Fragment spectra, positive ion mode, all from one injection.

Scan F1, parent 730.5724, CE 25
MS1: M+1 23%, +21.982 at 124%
vs, >50%: 184.073 [C5H15NO4P+] | m, 5-20%: 589.518 [C38H69O4+] 730.574 [precursor] | w, <5%: 86.097 313.272
Identity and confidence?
Ion formula C41H81NO7P+; adduct and structure open. Class: Glycerophospholipids. RT 10.8 min.

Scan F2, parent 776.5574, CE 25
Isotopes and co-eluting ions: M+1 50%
vs, >50%: 184.073 [C5H15NO4P+] | s, 20-50%: 185.076 413.304 | m, 5-20%: 186.077 364.260 [C18H39NO4P+] 387.288 | w, <5%: 79.055 81.070 86.097 91.055 93.070 95.086 105.070 107.086 119.086 121.101 133.101 266.284 390.275
Which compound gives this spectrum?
Ion formula C45H79NO7P+; adduct and structure open. Class: Glycerophospholipids. RT 10.8 min.

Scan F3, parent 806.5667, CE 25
vs, >50%: 184.073 [C5H15NO4P+] | w, <5%: 86.097 [C5H12N+] 665.551
Identity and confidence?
[M+H]+ of PC 38:6, C46H80NO8P. RT 10.8 min.

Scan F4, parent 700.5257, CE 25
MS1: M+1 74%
vs, >50%: 337.273 [C21H37O3+] | s, 20-50%: 311.257 364.260 [C18H39NO4P+] | m, 5-20%: 81.070 83.086 95.086 [C7H11+] 109.101 [C8H13+] 121.101 [C9H13+] 123.117 [C9H15+] 129.055 245.226 [C18H29+] 266.283 313.273 [C19H37O3+] 339.289 [C21H39O3+] 390.275 | w, <5%: 97.065 97.101 [C7H13+] 133.101 [C10H13+] 135.117 [C10H15+] 161.132 [C12H17+] 263.236 [C18H31O+] 279.267
Best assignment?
Level 3: C39H74NO7P | [M+H]+ | PE O-34:3 or isomer. Only the total of carbons and double bonds is known. (ether phosphatidylethanolamine). RT 10.8 min.

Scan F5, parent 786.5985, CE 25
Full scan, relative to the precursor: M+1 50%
vs, >50%: 184.073 [C5H15NO4P+] | m, 5-20%: 786.599 [precursor] | w, <5%: 86.097
Identity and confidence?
Ion formula C44H85NO8P+; adduct and structure open. Class: Glycerophospholipids. RT 10.8 min.

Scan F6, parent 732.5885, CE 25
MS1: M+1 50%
vs, >50%: 184.073 [C5H15NO4P+] | w, <5%: 86.097 732.585 [precursor]
Which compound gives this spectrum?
Ion C41H83NO7P+, likely [M+H]+ of C41H82NO7P; structure open. Class: Glycerophospholipids. RT 10.8 min.

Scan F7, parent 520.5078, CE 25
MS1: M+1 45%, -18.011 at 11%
vs, >50%: 264.268 [C18H34N+] | m, 5-20%: 252.268 [C17H34N+] 282.279 [C18H36NO+] 502.498 [C34H64NO+] 520.508 [precursor] | w, <5%: 256.263 280.262
Which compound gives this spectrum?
Level 3: Cer 18:1;O2/16:0 | C34H67NO3 | [M+H-H2O]+. Double-bond positions are not determined. RT 10.8 min.

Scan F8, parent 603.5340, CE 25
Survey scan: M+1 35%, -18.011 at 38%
vs, >50%: 603.533 [precursor] | s, 20-50%: 95.086 [C7H11+] | m, 5-20%: 81.070 [C6H9+] 83.086 [C6H11+] 97.101 [C7H13+] 109.101 [C8H13+] 111.117 [C8H15+] 121.101 [C9H13+] 123.117 [C9H15+] 135.117 [C10H15+] 247.242 [C18H31+] 265.252 [C18H33O+] | w, <5%: 85.102 [C6H13+] 93.070 [C7H9+] 107.086 [C8H11+] 113.096 [C7H13O+] 125.132 [C9H17+] 137.133 [C10H17+] 149.132 [C11H17+] 151.148 [C11H19+] 163.148 [C12H19+] 165.163 [C12H21+]
Which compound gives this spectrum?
Ion formula C39H71O4+; adduct and structure open. Class: Glycerolipids. RT 10.8 min.

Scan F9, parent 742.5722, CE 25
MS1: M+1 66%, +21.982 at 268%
vs, >50%: 184.073 [C5H15NO4P+] | m, 5-20%: 601.514 742.567 [precursor] | w, <5%: 86.097 120.966 164.008 313.273 579.525
Annotation?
Lipid: PC O-34:3 (C42H80NO7P, [M+H]+). RT 10.8 min.

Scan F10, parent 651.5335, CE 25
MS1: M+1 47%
vs, >50%: 651.533 [precursor] | m, 5-20%: 79.055 [C6H7+] 81.070 [C6H9+] 83.086 [C6H11+] 85.102 [C6H13+] 91.055 [C7H7+] 93.070 [C7H9+] 95.086 [C7H11+] 97.101 [C7H13+] 105.070 [C8H9+] 107.086 [C8H11+] 109.101 [C8H13+] 117.070 [C9H9+] 119.086 [C9H11+] 123.117 [C9H15+] 131.085 [C10H11+] 133.101 [C10H13+] 145.101 [C11H13+] 341.305 [C21H41O3+] | w, <5%: 121.101 [C9H13+] 129.070 [C10H9+] 159.117 [C12H15+]
Annotation?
Ion C43H71O4+, likely [M+H-H2O]+ of C43H72O5; structure open. Class: Glycerolipids. RT 10.8 min.

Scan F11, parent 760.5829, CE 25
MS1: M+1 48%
vs, >50%: 184.073 [C5H15NO4P+] | m, 5-20%: 760.584 [precursor] | w, <5%: 86.097
Annotation?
Ion C42H83NO8P+, likely [M+H]+ of C42H82NO8P; structure open. Class: Glycerophospholipids. RT 10.8 min.

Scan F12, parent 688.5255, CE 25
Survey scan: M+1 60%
vs, >50%: 299.257 [C18H35O3+] 325.273 [C20H37O3+] 339.289 [C21H39O3+] | s, 20-50%: 311.257 364.260 | m, 5-20%: 81.070 [C6H9+] 83.086 [C6H11+] 95.086 [C7H11+] 97.101 [C7H13+] 121.101 135.117 [C10H15+] 266.283 313.273 350.244 378.275 390.276 | w, <5%: 109.101 [C8H13+] 123.117 252.268 265.252 [C18H33O+] 292.298 547.507 [C36H67O3+]
What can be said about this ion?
Tentative: PE O-33:2 (C38H74NO7P, [M+H]+). Belongs to ether phosphatidylethanolamine. RT 10.8 min.

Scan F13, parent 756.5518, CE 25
vs, >50%: 184.073 [C5H15NO4P+] | m, 5-20%: 615.533 [C40H71O4+] | w, <5%: 86.097 339.289
What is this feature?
Ion formula C42H79NO8P+; adduct and structure open. Class: Glycerophospholipids. RT 10.8 min.

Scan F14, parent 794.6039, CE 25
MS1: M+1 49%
vs, >50%: 184.073 [C5H15NO4P+] | m, 5-20%: 794.605 [precursor] | w, <5%: 86.097
Which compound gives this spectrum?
Ion C46H85NO7P+, likely [M+H]+ of C46H84NO7P; structure open. Class: Glycerophospholipids. RT 10.8 min.

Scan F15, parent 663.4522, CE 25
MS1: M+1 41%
vs, >50%: 495.264 551.327 [C34H48O4P+] | s, 20-50%: 439.202 [C26H32O4P+] 607.390 [C38H56O4P+] | m, 5-20%: 663.452 [precursor] | w, <5%: 383.139
Annotation?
C42H63O4P, seen as [M+H]+. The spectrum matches Tris(2,4-di-tert-butylphenyl)phosphate, CC(C)(C)c1ccc(OP(=O)(Oc2ccc(C(C)(C)C)cc2C(C)(C)C)Oc2ccc(C(C)(C)C)cc2C(C)(C)C)c(C(C)(C)C)c1 (MSI level 2). Stereochemistry is not determined. Belongs to Organic phosphoric acids and derivatives. RT 10.9 min.

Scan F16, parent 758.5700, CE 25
vs, >50%: 184.073 [C5H15NO4P+] | w, <5%: 86.097
What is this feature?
[M+H]+ of PC 34:2, C42H80NO8P. RT 10.9 min.

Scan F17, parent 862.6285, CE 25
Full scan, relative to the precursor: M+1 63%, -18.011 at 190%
vs, >50%: 184.073 [C5H15NO4P+] | m, 5-20%: 862.630 [precursor] | w, <5%: 86.097
Annotation?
Ion C50H89NO8P+, likely [M+H]+ of C50H88NO8P; structure open. Class: Glycerophospholipids. RT 10.9 min.

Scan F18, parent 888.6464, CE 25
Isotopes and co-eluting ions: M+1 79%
vs, >50%: 184.073 [C5H15NO4P+] | m, 5-20%: 888.648 [precursor] | w, <5%: 86.097 [C5H12N+]
What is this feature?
[M+H]+ of PC 44:7, C52H90NO8P. RT 10.9 min.

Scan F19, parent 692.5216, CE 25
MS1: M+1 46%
vs, >50%: 184.073 [C5H15NO4P+] 551.502 [C35H67O4+] | m, 5-20%: 95.086 [C7H11+] 239.236 [C16H31O+] | w, <5%: 81.070 83.086 85.102 86.097 97.101 109.101 123.117 282.278 313.272
What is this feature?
Ion formula C37H75NO8P+; adduct and structure open. Class: Glycerophospholipids. RT 10.9 min.

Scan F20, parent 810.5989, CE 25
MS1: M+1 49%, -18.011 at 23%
vs, >50%: 184.073 [C5H15NO4P+] | m, 5-20%: 185.076 | w, <5%: 86.097 810.597 [precursor]
Best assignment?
Ion C46H85NO8P+, likely [M+H]+ of C46H84NO8P; structure open. Class: Glycerophospholipids. RT 10.9 min.

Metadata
Organism: Homo sapiens
Mass spectrometer: ABI Sciex 6600 TripleTOF
Genotype: wild type
Material: Cultured cells
Strain: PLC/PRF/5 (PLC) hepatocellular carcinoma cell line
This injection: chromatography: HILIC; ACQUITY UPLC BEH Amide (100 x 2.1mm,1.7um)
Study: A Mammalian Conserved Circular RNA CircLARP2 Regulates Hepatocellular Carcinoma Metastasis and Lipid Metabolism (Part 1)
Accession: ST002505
